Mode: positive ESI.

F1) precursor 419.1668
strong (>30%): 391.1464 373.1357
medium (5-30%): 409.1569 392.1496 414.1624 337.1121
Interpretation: Unassigned. Observed at 5.3 min.

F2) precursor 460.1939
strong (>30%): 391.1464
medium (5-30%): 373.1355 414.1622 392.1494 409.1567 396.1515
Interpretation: Unknown. Observed at 5.3 min.

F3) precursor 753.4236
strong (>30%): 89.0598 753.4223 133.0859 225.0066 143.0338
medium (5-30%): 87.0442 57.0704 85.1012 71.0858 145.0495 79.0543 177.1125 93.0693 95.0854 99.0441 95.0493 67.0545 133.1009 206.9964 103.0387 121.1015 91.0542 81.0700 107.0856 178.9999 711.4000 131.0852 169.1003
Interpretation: C34H66NaO16+; most likely C34H66O16 as [M+Na]+. No structure assigned. Likely class: Carboxylic acids and derivatives. Another ion of the same compound would help confirm this. Observed at 5.4 min.
Peak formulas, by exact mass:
  753.4223 precursor
  177.1125 C8H17O4+
  169.1003 C13H13+
  145.0495 C6H9O4+
  143.0338 C6H7O4+
  131.0852 C10H11+
  121.1015 C9H13+
  107.0856 C8H11+
  103.0387 C4H7O3+
  99.0441 C5H7O2+
  95.0854 C7H11+
  95.0493 C6H7O+
  93.0693 C7H9+
  91.0542 C7H7+
  89.0598 C4H9O2+
  87.0442 C4H7O2+
  85.1012 C6H13+
  81.0700 C6H9+
  79.0543 C6H7+
  71.0858 C5H11+
  67.0545 C5H7+
  57.0704 C4H9+

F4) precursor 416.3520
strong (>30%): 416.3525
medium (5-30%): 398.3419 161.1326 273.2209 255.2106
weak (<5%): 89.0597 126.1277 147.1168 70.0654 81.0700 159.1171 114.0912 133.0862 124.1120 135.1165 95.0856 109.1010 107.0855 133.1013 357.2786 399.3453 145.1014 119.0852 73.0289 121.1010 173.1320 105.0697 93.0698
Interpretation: C27H45NO2, [M+H]+: Tomatidine or an isomer (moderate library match). CC1CCC2(NC1)OC1CC3C4CCC5CC(O)CCC5(C)C4CCC3(C)C1C2C. (Lipids and lipid-like molecules / Steroids and steroid derivatives). Observed at 5.4 min.
Peak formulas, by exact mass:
  416.3525 precursor
  398.3419 C27H44NO+ loss of H2O
  273.2209 C19H29O+
  255.2106 C19H27+
  173.1320 C13H17+
  161.1326 C12H17+
  159.1171 C12H15+
  147.1168 C11H15+
  145.1014 C11H13+
  135.1165 C10H15+
  126.1277 C8H16N+
  124.1120 C8H14N+
  121.1010 C9H13+
  119.0852 C9H11+
  114.0912 C6H12NO+
  109.1010 C8H13+
  107.0855 C8H11+
  105.0697 C8H9+
  95.0856 C7H11+
  93.0698 C7H9+
  81.0700 C6H9+
  70.0654 C4H8N+

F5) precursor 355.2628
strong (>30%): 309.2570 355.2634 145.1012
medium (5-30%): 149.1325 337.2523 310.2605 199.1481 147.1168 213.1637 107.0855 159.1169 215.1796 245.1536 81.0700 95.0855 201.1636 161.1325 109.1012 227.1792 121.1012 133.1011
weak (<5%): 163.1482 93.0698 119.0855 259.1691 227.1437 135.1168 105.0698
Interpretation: The ion is C24H35O2+. Likely class: Steroids and steroid derivatives. Observed at 5.4 min.
Peak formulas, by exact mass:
  355.2634 precursor
  337.2523 C24H33O+ loss of H2O
  309.2570 C23H33+ loss of CH2O2
  259.1691 C17H23O2+ loss of C7H12
  245.1536 C16H21O2+
  227.1792 C17H23+
  227.1437 C16H19O+
  215.1796 C16H23+
  213.1637 C16H21+
  201.1636 C15H21+
  199.1481 C15H19+
  163.1482 C12H19+
  161.1325 C12H17+
  159.1169 C12H15+
  149.1325 C11H17+
  147.1168 C11H15+
  145.1012 C11H13+
  135.1168 C10H15+
  121.1012 C9H13+
  119.0855 C9H11+
  109.1012 C8H13+
  107.0855 C8H11+
  105.0698 C8H9+
  95.0855 C7H11+
  93.0698 C7H9+
  81.0700 C6H9+

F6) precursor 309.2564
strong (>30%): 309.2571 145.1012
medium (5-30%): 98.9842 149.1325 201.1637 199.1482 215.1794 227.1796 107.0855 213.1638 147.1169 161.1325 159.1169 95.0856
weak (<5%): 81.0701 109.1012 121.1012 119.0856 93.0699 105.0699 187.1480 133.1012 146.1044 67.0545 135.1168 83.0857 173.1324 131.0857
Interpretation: The ion is C23H33+. May be an in-source fragment. Observed at 5.4 min.
Peak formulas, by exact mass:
  309.2571 precursor
  227.1796 C17H23+ loss of C6H10
  215.1794 C16H23+ loss of C7H10
  213.1638 C16H21+ loss of C7H12
  201.1637 C15H21+
  199.1482 C15H19+
  187.1480 C14H19+
  173.1324 C13H17+
  161.1325 C12H17+
  159.1169 C12H15+
  149.1325 C11H17+
  147.1169 C11H15+
  145.1012 C11H13+
  135.1168 C10H15+
  131.0857 C10H11+
  121.1012 C9H13+
  119.0856 C9H11+
  109.1012 C8H13+
  107.0855 C8H11+
  105.0699 C8H9+
  95.0856 C7H11+
  93.0699 C7H9+
  83.0857 C6H11+
  81.0701 C6H9+
  67.0545 C5H7+

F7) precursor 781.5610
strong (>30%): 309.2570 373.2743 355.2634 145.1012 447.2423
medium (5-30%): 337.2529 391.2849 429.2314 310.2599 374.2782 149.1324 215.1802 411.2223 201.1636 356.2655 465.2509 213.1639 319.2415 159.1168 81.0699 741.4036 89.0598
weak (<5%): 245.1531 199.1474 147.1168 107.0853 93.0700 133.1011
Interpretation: The ion is C48H77O8+. Likely class: Steroids and steroid derivatives. Observed at 5.4 min.
Peak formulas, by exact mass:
  391.2849 C24H39O4+
  373.2743 C24H37O3+
  355.2634 C24H35O2+
  337.2529 C24H33O+
  319.2415 C24H31+
  309.2570 C23H33+
  245.1531 C16H21O2+
  215.1802 C16H23+
  213.1639 C16H21+
  201.1636 C15H21+
  199.1474 C15H19+
  159.1168 C12H15+
  149.1324 C11H17+
  147.1168 C11H15+
  145.1012 C11H13+
  107.0853 C8H11+
  93.0700 C7H9+
  81.0699 C6H9+

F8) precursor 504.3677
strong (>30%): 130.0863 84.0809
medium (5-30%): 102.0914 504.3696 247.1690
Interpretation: Tentative composition C30H50NO5+. Observed at 5.4 min.
Peak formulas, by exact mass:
  504.3696 precursor
  247.1690 C16H23O2+
  130.0863 C6H12NO2+
  102.0914 C5H12NO+
  84.0809 C5H10N+

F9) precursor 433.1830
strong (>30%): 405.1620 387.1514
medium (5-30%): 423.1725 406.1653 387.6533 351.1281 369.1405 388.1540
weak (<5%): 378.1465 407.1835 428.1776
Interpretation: No annotation. Observed at 5.4 min.

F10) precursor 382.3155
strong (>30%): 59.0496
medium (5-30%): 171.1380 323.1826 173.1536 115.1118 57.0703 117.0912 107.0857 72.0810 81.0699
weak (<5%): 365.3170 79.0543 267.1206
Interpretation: C19H44NO6+; most likely C19H40O6 as [M+NH4]+. No structure assigned. Likely class: Organooxygen compounds. Observed at 5.5 min.
Candidates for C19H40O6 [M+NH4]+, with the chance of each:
  5,8,11,14-tetramethyl-4,7,10,13,16-pentaoxaicosan-2-ol, CCCCOCC(C)OCC(C)OCC(C)OCC(C)OCC(C)O: 0.20
  CCCCOC(C)COC(C)COC(C)COC(C)COC(C)CO: 0.10
  CC(C)COC(C)COC(C)COC(C)COC(C)COC(C)CO: 0.06
  not listed: 0.64
Peak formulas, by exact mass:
  173.1536 C10H21O2+
  171.1380 C10H19O2+
  117.0912 C6H13O2+
  115.1118 C7H15O+
  107.0857 C8H11+
  81.0699 C6H9+
  79.0543 C6H7+
  59.0496 C3H7O+
  57.0703 C4H9+

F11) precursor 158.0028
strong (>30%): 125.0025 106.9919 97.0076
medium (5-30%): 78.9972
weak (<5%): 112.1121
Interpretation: No confident match or formula. Observed at 5.6 min.

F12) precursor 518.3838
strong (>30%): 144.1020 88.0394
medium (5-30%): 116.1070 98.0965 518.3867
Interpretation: Tentative composition C31H52NO5+. Observed at 5.6 min.
Peak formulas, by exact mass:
  518.3867 precursor
  144.1020 C7H14NO2+
  116.1070 C6H14NO+
  98.0965 C6H12N+
  88.0394 C3H6NO2+

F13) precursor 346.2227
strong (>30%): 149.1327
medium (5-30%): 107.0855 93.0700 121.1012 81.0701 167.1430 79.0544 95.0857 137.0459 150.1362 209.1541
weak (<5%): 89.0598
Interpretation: C17H32NO6+; most likely C17H28O6 as [M+NH4]+. No structure assigned. Observed at 5.7 min.
Peak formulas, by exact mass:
  209.1541 C13H21O2+
  167.1430 C11H19O+
  149.1327 C11H17+
  121.1012 C9H13+
  107.0855 C8H11+
  95.0857 C7H11+
  93.0700 C7H9+
  89.0598 C4H9O2+
  81.0701 C6H9+
  79.0544 C6H7+

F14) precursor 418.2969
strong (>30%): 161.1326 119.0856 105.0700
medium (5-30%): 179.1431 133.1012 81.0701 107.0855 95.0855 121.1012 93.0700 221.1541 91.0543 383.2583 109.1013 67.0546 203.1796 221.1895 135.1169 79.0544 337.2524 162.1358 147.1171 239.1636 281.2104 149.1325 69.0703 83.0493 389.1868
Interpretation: C25H40NO4+; most likely C25H36O4 as [M+NH4]+. No structure assigned. Observed at 5.7 min.
Peak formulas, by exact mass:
  383.2583 C25H35O3+ loss of H2O + NH3
  337.2524 C24H33O+ loss of CH7NO3
  281.2104 C17H29O3+
  239.1636 C14H23O3+
  221.1895 C15H25O+
  221.1541 C14H21O2+
  203.1796 C15H23+
  179.1431 C12H19O+
  161.1326 C12H17+
  149.1325 C11H17+
  147.1171 C11H15+
  135.1169 C10H15+
  121.1012 C9H13+
  119.0856 C9H11+
  109.1013 C8H13+
  107.0855 C8H11+
  105.0700 C8H9+
  95.0855 C7H11+
  93.0700 C7H9+
  91.0543 C7H7+
  83.0493 C5H7O+
  81.0701 C6H9+
  79.0544 C6H7+
  69.0703 C5H9+
  67.0546 C5H7+

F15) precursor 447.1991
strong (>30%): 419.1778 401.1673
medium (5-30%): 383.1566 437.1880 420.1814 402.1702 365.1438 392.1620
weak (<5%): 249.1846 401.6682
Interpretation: No confident match or formula. Observed at 5.7 min.

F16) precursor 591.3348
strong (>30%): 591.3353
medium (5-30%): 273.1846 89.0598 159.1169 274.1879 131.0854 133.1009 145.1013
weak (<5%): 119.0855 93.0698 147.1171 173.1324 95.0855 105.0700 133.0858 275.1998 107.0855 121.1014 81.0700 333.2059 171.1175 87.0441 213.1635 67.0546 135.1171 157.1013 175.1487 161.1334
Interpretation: C27H52NaO12+; most likely C27H52O12 as [M+Na]+. No structure assigned. Likely class: Carboxylic acids and derivatives. Another ion of the same compound would help confirm this. Observed at 5.7 min.
Peak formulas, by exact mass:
  591.3353 precursor
  275.1998 C18H27O2+
  273.1846 C18H25O2+
  213.1635 C16H21+
  175.1487 C13H19+
  173.1324 C13H17+
  171.1175 C13H15+
  161.1334 C12H17+
  159.1169 C12H15+
  157.1013 C12H13+
  147.1171 C11H15+
  145.1013 C11H13+
  135.1171 C10H15+
  131.0854 C10H11+
  121.1014 C9H13+
  119.0855 C9H11+
  107.0855 C8H11+
  105.0700 C8H9+
  95.0855 C7H11+
  93.0698 C7H9+
  89.0598 C4H9O2+
  87.0441 C4H7O2+
  81.0700 C6H9+
  67.0546 C5H7+

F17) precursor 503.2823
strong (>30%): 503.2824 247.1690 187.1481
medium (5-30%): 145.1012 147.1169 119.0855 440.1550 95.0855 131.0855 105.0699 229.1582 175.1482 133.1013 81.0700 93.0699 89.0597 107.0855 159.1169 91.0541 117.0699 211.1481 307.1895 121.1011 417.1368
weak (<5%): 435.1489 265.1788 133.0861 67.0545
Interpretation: C23H44NaO10+; most likely C23H44O10 as [M+Na]+. No structure assigned. Likely class: Carboxylic acids and derivatives. Another ion of the same compound would help confirm this. Observed at 5.7 min.
Peak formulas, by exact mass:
  503.2824 precursor
  265.1788 C16H25O3+
  247.1690 C16H23O2+
  229.1582 C16H21O+
  211.1481 C16H19+
  187.1481 C14H19+
  175.1482 C13H19+
  159.1169 C12H15+
  147.1169 C11H15+
  145.1012 C11H13+
  131.0855 C10H11+
  121.1011 C9H13+
  119.0855 C9H11+
  117.0699 C9H9+
  107.0855 C8H11+
  105.0699 C8H9+
  95.0855 C7H11+
  93.0699 C7H9+
  91.0541 C7H7+
  89.0597 C4H9O2+
  81.0700 C6H9+
  67.0545 C5H7+

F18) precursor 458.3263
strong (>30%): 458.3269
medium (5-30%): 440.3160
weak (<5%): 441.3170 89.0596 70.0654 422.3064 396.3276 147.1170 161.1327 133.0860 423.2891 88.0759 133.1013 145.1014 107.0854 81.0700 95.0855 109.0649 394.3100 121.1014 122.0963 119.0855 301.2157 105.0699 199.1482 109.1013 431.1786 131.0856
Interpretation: The ion is C28H44NO4+. Observed at 5.8 min.
Peak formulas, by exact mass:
  458.3269 precursor
  440.3160 C28H42NO3+ loss of H2O
  423.2891 C28H39O3+ loss of H2O + NH3
  422.3064 C28H40NO2+ loss of 2 H2O
  394.3100 C27H40NO+ loss of CH2O2 + H2O
  301.2157 C20H29O2+
  199.1482 C15H19+
  161.1327 C12H17+
  147.1170 C11H15+
  145.1014 C11H13+
  131.0856 C10H11+
  122.0963 C8H12N+
  121.1014 C9H13+
  119.0855 C9H11+
  109.1013 C8H13+
  109.0649 C7H9O+
  107.0854 C8H11+
  105.0699 C8H9+
  95.0855 C7H11+
  88.0759 C4H10NO+
  81.0700 C6H9+
  70.0654 C4H8N+

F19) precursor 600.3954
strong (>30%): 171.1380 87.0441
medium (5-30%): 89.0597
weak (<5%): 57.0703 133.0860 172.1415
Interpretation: C28H58NO12+; most likely C28H54O12 as [M+NH4]+. No structure assigned. Likely class: Fatty Acyls. Observed at 5.8 min.
Candidates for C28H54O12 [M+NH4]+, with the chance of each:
  CCCCCCCC(=O)OCCOCCOCCOCCOCCOCCOCCOCCOCCOC(C)=O: 0.10
  CCCCCCCC(=O)OCCOCCOCCOCCOCCOCCOCCOCCOCCC(=O)OC: 0.09
  CCCCC(CC)C(=O)OCCOCCOCCOCCOCCOCCOCCOCCOCCOC(C)=O: 0.05
  not listed: 0.76
Peak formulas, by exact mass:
  171.1380 C10H19O2+
  89.0597 C4H9O2+
  87.0441 C4H7O2+
  57.0703 C4H9+

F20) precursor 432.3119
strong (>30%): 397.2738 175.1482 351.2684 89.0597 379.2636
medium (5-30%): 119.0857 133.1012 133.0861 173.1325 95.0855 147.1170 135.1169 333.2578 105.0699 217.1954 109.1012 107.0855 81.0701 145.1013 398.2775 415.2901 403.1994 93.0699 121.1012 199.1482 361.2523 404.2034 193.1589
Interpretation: C26H42NO4+; most likely C26H38O4 as [M+NH4]+. No structure assigned. Observed at 5.9 min.
Peak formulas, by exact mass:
  397.2738 C26H37O3+ loss of H2O + NH3
  379.2636 C26H35O2+ loss of 2 H2O + NH3
  361.2523 C26H33O+ loss of H9NO3
  351.2684 C25H35O+ loss of CH7NO3
  333.2578 C25H33+ loss of CH9NO4
  217.1954 C16H25+
  199.1482 C15H19+
  193.1589 C13H21O+
  175.1482 C13H19+
  173.1325 C13H17+
  147.1170 C11H15+
  145.1013 C11H13+
  135.1169 C10H15+
  121.1012 C9H13+
  119.0857 C9H11+
  109.1012 C8H13+
  107.0855 C8H11+
  105.0699 C8H9+
  95.0855 C7H11+
  93.0699 C7H9+
  81.0701 C6H9+

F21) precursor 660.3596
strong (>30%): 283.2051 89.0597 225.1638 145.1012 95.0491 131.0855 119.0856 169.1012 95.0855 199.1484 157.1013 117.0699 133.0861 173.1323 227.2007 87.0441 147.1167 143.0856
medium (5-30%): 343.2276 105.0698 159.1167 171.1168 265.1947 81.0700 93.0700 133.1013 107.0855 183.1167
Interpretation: C32H54NO13+; most likely C32H50O13 as [M+NH4]+. No structure assigned. Likely class: Prenol lipids. Observed at 5.9 min.
Peak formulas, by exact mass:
  343.2276 C22H31O3+
  283.2051 C20H27O+
  265.1947 C20H25+
  227.2007 C14H27O2+
  225.1638 C17H21+
  199.1484 C15H19+
  183.1167 C14H15+
  173.1323 C13H17+
  171.1168 C13H15+
  169.1012 C13H13+
  159.1167 C12H15+
  157.1013 C12H13+
  147.1167 C11H15+
  145.1012 C11H13+
  143.0856 C11H11+
  131.0855 C10H11+
  119.0856 C9H11+
  117.0699 C9H9+
  107.0855 C8H11+
  105.0698 C8H9+
  95.0855 C7H11+
  95.0491 C6H7O+
  93.0700 C7H9+
  89.0597 C4H9O2+
  87.0441 C4H7O2+
  81.0700 C6H9+

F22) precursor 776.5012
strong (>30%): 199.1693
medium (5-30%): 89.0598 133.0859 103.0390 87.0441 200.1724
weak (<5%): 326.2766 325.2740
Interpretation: C36H74NO16+; most likely C36H70O16 as [M+NH4]+. No structure assigned. Likely class: Carboxylic acids and derivatives. Observed at 6.0 min.
Candidates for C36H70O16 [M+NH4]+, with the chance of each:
  CCCCCCCCCC(=O)OCCOCCOCCOCCOCCOCCOCCOCCOCCOCCOCCOCCOCC(=O)O: 0.45
  CCCCCCCCCC(=O)OCCOC(=O)COCCOCCOCCOCCOCCOCCOCCOCCOCCOCCOCCO (in silico): 0.05
  not listed: 0.50
Peak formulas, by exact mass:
  325.2740 C20H37O3+
  199.1693 C12H23O2+
  103.0390 C4H7O3+
  89.0598 C4H9O2+
  87.0441 C4H7O2+

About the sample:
Source: Homo sapiens
Acquired on: Q Exactive
Study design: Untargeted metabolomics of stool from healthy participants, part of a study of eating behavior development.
Material: stool
Extract: ethanol-water (9:1)
Method: C18 RP-UHPLC, Q Exactive, positive mode
Clinical group: healthy
Title: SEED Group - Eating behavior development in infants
Keywords: Metabolomics
